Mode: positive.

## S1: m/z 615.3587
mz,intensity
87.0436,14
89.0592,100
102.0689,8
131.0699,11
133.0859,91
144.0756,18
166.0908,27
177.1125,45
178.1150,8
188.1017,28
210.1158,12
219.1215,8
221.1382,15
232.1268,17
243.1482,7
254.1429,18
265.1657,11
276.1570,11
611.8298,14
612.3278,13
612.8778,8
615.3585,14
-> Ion formula C28H55O14+; adduct and structure open. This ion alone may not settle the call. Retention time: 3.7 min.

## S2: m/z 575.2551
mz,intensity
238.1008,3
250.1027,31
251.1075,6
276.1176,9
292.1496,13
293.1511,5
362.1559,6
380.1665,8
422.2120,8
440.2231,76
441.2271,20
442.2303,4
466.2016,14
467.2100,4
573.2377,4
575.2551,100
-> Formula C33H35FN2O6, ion [M+H]+. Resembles para-Hydroxyatorvastatin (CC(C)c1c(C(=O)Nc2ccc(O)cc2)c(-c2ccccc2)c(-c2ccc(F)cc2)n1CCC(O)CC(O)CC(=O)O) but not peak for peak; possibly an isomer. Alternative with the same formula: ortho-Hydroxyatorvastatin (CC(C)c1c(C(=O)Nc2ccccc2O)c(-c2ccccc2)c(-c2ccc(F)cc2)n1CCC(O)CC(O)CC(=O)O). Retention time: 4.5 min.

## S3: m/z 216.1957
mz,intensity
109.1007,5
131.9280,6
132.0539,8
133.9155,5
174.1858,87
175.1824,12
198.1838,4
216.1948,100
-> Ion formula C12H26NO2+; adduct and structure open. Retention time: 4.5 min.

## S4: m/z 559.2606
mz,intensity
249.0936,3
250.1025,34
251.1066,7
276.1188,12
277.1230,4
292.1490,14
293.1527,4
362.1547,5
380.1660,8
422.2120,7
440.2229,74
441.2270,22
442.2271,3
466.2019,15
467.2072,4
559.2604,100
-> Ion C33H36FN2O5+, likely [M+H]+ of C33H35FN2O5; structure open. Class: Pyrroles. Retention time: 5.3 min.

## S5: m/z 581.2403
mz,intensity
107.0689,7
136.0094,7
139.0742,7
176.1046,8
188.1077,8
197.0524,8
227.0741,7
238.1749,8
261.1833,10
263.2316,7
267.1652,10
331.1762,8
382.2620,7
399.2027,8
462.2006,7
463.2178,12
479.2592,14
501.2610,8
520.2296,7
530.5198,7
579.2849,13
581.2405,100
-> Ion C33H35FN2NaO5+, likely [M+Na]+ of C33H35FN2O5; structure open. This ion alone may not settle the call. Retention time: 5.3 min.

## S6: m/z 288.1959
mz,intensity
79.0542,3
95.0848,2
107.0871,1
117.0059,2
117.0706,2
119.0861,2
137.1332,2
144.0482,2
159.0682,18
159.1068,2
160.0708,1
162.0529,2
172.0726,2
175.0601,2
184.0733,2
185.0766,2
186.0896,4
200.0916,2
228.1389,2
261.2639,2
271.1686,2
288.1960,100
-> Ion formula C18H26NO2+; adduct and structure open. Class: Quinolines and derivatives. Retention time: 5.4 min.

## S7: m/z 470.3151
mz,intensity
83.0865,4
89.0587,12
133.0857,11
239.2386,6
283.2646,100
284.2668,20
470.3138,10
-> Unassigned. Retention time: 7.4 min.

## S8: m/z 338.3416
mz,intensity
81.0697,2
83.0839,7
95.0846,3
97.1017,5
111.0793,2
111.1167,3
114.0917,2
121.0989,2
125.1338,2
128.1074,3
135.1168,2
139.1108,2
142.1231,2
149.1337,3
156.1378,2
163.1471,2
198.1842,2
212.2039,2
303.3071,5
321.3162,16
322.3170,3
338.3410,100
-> Peaks explained: 321.3162 C22H41O+, 111.1167 C8H15+, 97.1017 C7H13+, 95.0846 C7H11+. Ion C22H44NO+, likely [M+H]+ of C22H43NO; structure open. Retention time: 8.4 min.

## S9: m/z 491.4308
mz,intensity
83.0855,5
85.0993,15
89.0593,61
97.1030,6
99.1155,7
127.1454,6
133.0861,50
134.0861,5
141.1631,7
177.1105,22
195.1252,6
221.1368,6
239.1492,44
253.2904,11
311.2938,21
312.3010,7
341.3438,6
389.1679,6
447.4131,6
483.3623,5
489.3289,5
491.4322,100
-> Fragments: 239.1492 C10H23O6+, 141.1631 C10H21+, 83.0855 C6H11+. Ion C28H59O6+, likely [M+H]+ of C28H58O6; structure open. Class: Organooxygen compounds. Retention time: 8.5 min.
Candidates for C28H58O6 [M+H]+, with the chance of each: 2-[2-[2-[2-(2-octadecoxyethoxy)ethoxy]ethoxy]ethoxy]ethanol, CCCCCCCCCCCCCCCCCCOCCOCCOCCOCCOCCO, p=46%; other, p=54%

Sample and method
Source: Homo sapiens
MS platform: maXis
Study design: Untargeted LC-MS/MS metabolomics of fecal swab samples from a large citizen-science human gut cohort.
Clinical group: unhealthy (not otherwise specified)
Material: feces
Extract: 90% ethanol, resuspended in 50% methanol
Title: AmericanGut3K dataset
Tags: Fecal
Accession: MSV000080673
